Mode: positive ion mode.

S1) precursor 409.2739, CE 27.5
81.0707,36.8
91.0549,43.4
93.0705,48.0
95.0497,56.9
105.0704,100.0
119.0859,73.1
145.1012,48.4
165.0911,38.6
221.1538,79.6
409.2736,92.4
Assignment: The ion is C27H37O3+. Estimated probability 0.99.

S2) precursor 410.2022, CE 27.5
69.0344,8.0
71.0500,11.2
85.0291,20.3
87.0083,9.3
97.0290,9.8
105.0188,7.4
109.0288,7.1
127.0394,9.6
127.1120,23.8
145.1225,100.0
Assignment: Fragments: 145.1225 C8H17O2+, 127.1120 C8H15O+. C17H32NO10+; most likely C17H28O10 as [M+NH4]+. No structure assigned. Estimated probability 0.99.
Ranked candidates for C17H28O10 [M+NH4]+: CCCCCC(=O)CCOC1OC(COC(=O)CC(=O)O)C(O)C(O)C1O (in silico) (0.21); none of these (0.79)

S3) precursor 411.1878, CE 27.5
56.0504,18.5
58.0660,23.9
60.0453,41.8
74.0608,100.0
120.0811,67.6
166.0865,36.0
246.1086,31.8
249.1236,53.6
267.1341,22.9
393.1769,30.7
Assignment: C18H27N4O7+; most likely C18H26N4O7 as [M+H]+. No structure assigned. Likely class: Polypeptides. Estimated probability 1.00.
Ranked candidates for C18H26N4O7 [M+H]+: CC(O)C(NC(=O)CNC(=O)C(N)CO)C(=O)NC(Cc1ccccc1)C(=O)O (in silico) (0.23); none of these (0.77)

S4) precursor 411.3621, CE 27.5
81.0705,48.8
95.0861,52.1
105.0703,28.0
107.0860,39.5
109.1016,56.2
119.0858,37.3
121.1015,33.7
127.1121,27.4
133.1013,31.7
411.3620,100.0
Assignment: The ion is C29H47O+. Estimated probability 1.00.

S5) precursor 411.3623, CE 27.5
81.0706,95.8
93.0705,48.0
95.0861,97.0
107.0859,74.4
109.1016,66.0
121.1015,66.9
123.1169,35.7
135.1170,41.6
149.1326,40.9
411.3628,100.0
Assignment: Formula only (level 4): ion C29H47O+; adduct uncertain.

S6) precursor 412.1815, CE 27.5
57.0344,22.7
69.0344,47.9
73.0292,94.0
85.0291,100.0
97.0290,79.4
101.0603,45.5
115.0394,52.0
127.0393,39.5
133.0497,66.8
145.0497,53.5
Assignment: C16H30NO11+; most likely C16H26O11 as [M+NH4]+. No structure assigned. Likely class: Fatty Acyls. Estimated probability 0.99.
Ranked candidates for C16H26O11 [M+NH4]+: CC(C)=CC(=O)OC1OC(COC2OCC(O)C(O)C2O)C(O)C(O)C1O (in silico) (0.13); CC=C(C)C(=O)OC1OC(COC2OCC(O)C(O)C2O)C(O)C(O)C1O (in silico) (0.03); none of these (0.84)

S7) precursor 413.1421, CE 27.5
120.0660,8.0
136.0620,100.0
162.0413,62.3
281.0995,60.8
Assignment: Characteristic ions: 136.0620 protonated adenine. Putatively N6-Threonylcarbamoyladenosine (C15H20N6O8, [M+H]+): OC1C(O)C(CO)OC1n1cnc2c(NC(=O)NC(C(=O)O)C(C)O)ncnc21.

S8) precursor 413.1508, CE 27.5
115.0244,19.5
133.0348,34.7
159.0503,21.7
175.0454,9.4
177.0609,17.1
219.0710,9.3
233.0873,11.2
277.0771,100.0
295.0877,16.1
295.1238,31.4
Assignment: No confident match or formula.

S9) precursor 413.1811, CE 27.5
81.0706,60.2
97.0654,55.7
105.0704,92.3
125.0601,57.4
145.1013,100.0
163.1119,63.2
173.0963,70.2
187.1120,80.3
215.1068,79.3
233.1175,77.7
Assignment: The ion is C20H29O9+. Estimated probability 0.93.

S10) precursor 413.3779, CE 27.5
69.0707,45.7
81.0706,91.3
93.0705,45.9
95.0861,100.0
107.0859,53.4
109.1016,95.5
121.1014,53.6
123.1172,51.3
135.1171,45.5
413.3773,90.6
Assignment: Fragment formulas: 109.1016 C8H13+, 95.0861 C7H11+. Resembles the [M+H-2H2O]+ spectrum of Protopanaxadiol (CC(C)=CCCC(C)(O)C1CCC2(C)C1C(O)CC1C3(C)CCC(O)C(C)(C)C3CCC12C, m/z 425.3778); the precursor differs by -C. (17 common, 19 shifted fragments) Ion formula C29H49O+.

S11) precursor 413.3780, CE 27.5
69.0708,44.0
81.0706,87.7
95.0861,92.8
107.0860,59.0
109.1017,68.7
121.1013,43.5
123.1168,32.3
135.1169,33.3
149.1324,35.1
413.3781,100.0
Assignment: Main product ions: 121.1013 C9H13+, 109.1017 C8H13+, 107.0860 C8H11+, 95.0861 C7H11+, 81.0706 C6H9+, 69.0708 C5H9+. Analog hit: Protopanaxadiol | CC(C)=CCCC(C)(O)C1CCC2(C)C1C(O)CC1C3(C)CCC(O)C(C)(C)C3CCC12C | [M+H-2H2O]+ | delta -12.0000 | -C. (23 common, 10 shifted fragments) Ion formula C29H49O+.

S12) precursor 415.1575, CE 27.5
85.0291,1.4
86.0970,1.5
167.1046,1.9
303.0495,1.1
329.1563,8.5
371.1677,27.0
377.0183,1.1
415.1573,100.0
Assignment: C17H28NaO10+; most likely C17H28O10 as [M+Na]+. No structure assigned. Estimated probability 0.94.

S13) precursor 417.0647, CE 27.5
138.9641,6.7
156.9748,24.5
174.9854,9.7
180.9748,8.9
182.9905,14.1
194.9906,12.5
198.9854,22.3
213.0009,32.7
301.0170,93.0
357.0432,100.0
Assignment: Not annotated.

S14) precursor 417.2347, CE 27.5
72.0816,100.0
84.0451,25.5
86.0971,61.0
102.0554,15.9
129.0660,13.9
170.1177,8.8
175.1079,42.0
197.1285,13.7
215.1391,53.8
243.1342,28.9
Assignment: Main product ions: 215.1391 C10H19N2O3+, 86.0971 C5H12N+, 72.0816 C4H10N+. C18H33N4O7+; most likely C18H32N4O7 as [M+H]+. No structure assigned. Estimated probability 1.00.

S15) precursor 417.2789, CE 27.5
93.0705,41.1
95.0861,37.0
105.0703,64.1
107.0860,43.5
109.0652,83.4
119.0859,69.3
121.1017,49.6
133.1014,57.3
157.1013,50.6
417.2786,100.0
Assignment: Tentative composition C29H37O2+. Estimated probability 0.77.

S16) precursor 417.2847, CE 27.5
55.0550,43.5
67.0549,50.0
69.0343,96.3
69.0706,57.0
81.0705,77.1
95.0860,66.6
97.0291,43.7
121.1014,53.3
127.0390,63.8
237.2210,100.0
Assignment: Fragments: 237.2210 C16H29O+, 127.0390 C6H7O3+, 95.0860 C7H11+, 81.0705 C6H9+, 69.0706 C5H9+, 69.0343 C4H5O+. The ion is C22H41O7+. Estimated probability 0.97.

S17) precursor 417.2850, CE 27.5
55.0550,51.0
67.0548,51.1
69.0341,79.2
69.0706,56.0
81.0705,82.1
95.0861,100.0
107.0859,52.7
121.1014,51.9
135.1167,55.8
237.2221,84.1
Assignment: The ion is C22H41O7+. Estimated probability 0.97.

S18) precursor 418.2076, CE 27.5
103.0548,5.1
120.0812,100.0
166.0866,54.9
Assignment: Precursor ion composition C19H32NO9+; no structure assigned.

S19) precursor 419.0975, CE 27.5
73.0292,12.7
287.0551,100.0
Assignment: Neutral formula C20H18O10 ([M+H]+); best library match Kaempferol-3-O-arabinoside, SMILES O=c1c(OC2OCC(O)C(O)C2O)c(-c2ccc(O)cc2)oc2cc(O)cc(O)c12. Stereochemistry is not determined.

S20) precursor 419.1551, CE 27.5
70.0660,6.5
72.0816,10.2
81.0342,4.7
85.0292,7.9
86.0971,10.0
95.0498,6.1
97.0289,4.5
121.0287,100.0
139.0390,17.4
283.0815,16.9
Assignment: C18H27O11+; most likely C18H26O11 as [M+H]+. No structure assigned. Likely class: Fatty Acyls. Estimated probability 0.96.
Ranked candidates for C18H26O11 [M+H]+: CC(O)(COC1OC(COC(=O)c2ccc(O)cc2)C(O)C(O)C1O)C(O)CO (0.21); none of these (0.79)

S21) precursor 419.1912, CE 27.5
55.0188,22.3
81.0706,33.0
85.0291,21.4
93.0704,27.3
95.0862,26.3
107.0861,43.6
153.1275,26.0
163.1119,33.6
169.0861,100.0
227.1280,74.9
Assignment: C19H31O10+; most likely C19H30O10 as [M+H]+. No structure assigned. Estimated probability 0.93.

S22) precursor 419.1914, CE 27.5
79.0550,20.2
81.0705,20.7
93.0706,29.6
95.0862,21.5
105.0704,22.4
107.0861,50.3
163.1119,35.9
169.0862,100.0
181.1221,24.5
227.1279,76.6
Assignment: C19H31O10+; most likely C19H30O10 as [M+H]+. No structure assigned. Estimated probability 0.94.

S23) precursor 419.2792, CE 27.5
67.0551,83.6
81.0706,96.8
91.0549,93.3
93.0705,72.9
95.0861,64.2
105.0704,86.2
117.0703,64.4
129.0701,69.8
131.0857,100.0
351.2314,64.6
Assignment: The ion is C25H39O5+. Estimated probability 1.00.

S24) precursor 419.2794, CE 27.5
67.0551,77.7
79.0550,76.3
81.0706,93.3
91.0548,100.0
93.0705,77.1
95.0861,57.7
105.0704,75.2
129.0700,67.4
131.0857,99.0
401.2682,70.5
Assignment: The ion is C25H39O5+. Estimated probability 1.00.

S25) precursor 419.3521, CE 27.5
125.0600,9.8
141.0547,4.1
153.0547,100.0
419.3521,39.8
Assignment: C27H47O3+; most likely C27H46O3 as [M+H]+. No structure assigned. Estimated probability 0.91.
Ranked candidates for C27H46O3 [M+H]+: CCCCCCCCCCCCCCCCCCCCC1=CC(=O)C=C(OC)C1=O (in silico) (0.08); COc1c(O)cc(O)cc1CCC(C)CCCC(C)CCCC(C)CCC=C(C)C (0.04); none of these (0.88)

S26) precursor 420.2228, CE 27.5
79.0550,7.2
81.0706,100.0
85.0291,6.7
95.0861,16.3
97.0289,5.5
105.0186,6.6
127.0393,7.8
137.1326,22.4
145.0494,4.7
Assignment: Main product ions: 137.1326 C10H17+, 127.0393 C6H7O3+, 95.0861 C7H11+, 81.0706 C6H9+. C19H34NO9+; most likely C19H30O9 as [M+NH4]+. No structure assigned. Estimated probability 0.98.
Ranked candidates for C19H30O9 [M+NH4]+: C=CC(C)(CCC=C(C)C)OC1OC(COC(=O)CC(=O)O)C(O)C(O)C1O (0.44); CC(C)=CCCC(C)=CCOC1OC(COC(=O)CC(=O)O)C(O)C(O)C1O (0.33); none of these (0.23)

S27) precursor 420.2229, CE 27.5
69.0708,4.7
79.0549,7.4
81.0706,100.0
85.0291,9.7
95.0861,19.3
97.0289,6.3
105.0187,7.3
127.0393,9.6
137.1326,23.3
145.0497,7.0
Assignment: C19H34NO9+; most likely C19H30O9 as [M+NH4]+. No structure assigned. Estimated probability 0.97.
Ranked candidates for C19H30O9 [M+NH4]+: C=CC(C)(CCC=C(C)C)OC1OC(COC(=O)CC(=O)O)C(O)C(O)C1O (0.44); CC(C)=CCCC(C)=CCOC1OC(COC(=O)CC(=O)O)C(O)C(O)C1O (0.33); none of these (0.23)

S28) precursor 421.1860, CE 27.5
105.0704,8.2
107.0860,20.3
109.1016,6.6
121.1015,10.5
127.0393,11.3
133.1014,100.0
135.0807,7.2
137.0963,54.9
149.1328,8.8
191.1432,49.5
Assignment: The ion is C22H29O8+. Estimated probability 0.93.

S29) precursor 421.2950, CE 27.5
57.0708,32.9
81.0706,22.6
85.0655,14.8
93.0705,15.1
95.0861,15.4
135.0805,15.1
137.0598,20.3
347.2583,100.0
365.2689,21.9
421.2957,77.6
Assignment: Fragments: 365.2689 C22H37O4+, 347.2583 C22H35O3+, 81.0706 C6H9+, 57.0708 C4H9+. The ion is C25H41O5+. Estimated probability 0.98.

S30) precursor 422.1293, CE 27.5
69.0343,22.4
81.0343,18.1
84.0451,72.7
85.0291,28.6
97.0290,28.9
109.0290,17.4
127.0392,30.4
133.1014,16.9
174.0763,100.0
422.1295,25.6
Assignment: Tentative composition C16H24NO12+. Estimated probability 0.76.

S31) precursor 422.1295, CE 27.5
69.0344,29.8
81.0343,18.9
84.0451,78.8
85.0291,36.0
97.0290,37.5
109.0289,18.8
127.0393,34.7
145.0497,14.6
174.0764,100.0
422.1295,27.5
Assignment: Assigned ions: 174.0764 C7H12NO4+, 97.0290 C5H5O2+, 85.0291 C4H5O2+, 84.0451 C4H6NO+. Tentative composition C16H24NO12+. Estimated probability 0.76.

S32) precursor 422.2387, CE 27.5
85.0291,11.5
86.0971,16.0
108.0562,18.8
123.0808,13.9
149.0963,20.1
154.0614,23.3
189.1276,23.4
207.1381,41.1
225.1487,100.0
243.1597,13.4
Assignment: C19H36NO9+; most likely C19H32O9 as [M+NH4]+. No structure assigned. Estimated probability 0.93.

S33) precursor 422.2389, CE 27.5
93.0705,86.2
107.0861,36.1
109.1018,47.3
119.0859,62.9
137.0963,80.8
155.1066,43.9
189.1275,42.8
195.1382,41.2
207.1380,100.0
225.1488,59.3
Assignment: Assigned ions: 207.1380 C13H19O2+, 137.0963 C9H13O+, 119.0859 C9H11+, 93.0705 C7H9+. C19H36NO9+; most likely C19H32O9 as [M+NH4]+. No structure assigned. Estimated probability 0.94.

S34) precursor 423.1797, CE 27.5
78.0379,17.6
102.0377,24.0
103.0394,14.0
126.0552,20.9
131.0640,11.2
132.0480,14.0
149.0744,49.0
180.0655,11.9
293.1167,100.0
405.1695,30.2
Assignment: Peaks explained: 405.1695 C17H29N2O7S+, 293.1167 C11H21N2O5S+, 149.0744 C5H13N2OS+, 126.0552 C6H8NO2+, 102.0377 C4H8NS+, 78.0379 C2H8NS+. C17H31N2O8S+; most likely C17H30N2O8S as [M+H]+. No structure assigned. Estimated probability 0.96.
Ranked candidates for C17H30N2O8S [M+H]+: CC(C)(CO)C(O)C(=O)NCCC(=O)NCCSC(=O)CC(O)CCC(=O)O (0.11); CC(O)(CC(=O)O)CC(=O)SCCNC(=O)CCNC(=O)C(O)C(C)(C)CO (in silico) (0.05); none of these (0.84)

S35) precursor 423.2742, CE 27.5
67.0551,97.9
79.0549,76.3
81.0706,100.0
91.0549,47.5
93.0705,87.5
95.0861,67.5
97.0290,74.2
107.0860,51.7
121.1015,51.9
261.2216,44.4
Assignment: Peaks explained: 93.0705 C7H9+, 81.0706 C6H9+, 67.0551 C5H7+. The ion is C24H39O6+. Estimated probability 0.99.

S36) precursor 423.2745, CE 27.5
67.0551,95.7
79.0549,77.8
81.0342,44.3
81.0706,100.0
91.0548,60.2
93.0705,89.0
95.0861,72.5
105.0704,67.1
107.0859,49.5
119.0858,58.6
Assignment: The ion is C24H39O6+. Estimated probability 0.99.

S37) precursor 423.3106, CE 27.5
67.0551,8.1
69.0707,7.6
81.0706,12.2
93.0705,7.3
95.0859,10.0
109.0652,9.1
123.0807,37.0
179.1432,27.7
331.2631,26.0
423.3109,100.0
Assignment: C25H43O5+; most likely C25H42O5 as [M+H]+. No structure assigned. Estimated probability 0.83.
Ranked candidates for C25H42O5 [M+H]+: CCCCCc1oc(C=CCCCCCCCCC(=O)OCC(O)CO)c(C)c1C (in silico) (0.16); none of these (0.84)

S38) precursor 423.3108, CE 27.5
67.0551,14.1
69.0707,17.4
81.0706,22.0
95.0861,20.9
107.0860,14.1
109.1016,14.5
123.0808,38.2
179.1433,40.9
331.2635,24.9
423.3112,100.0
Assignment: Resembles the [M+H]+ spectrum of MG 18:3 (m/z 353.2686); the precursor differs by +C4H6O. 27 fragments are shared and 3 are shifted. Formula C25H42O5, [M+H]+. Treat the relationship as a lead only.

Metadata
Source given for the study: Calystegia hederacea
Instrument: Q Exactive
Dataset: Reference metabolome of Calystegia hederacea, several tissues, redundant spectra removed
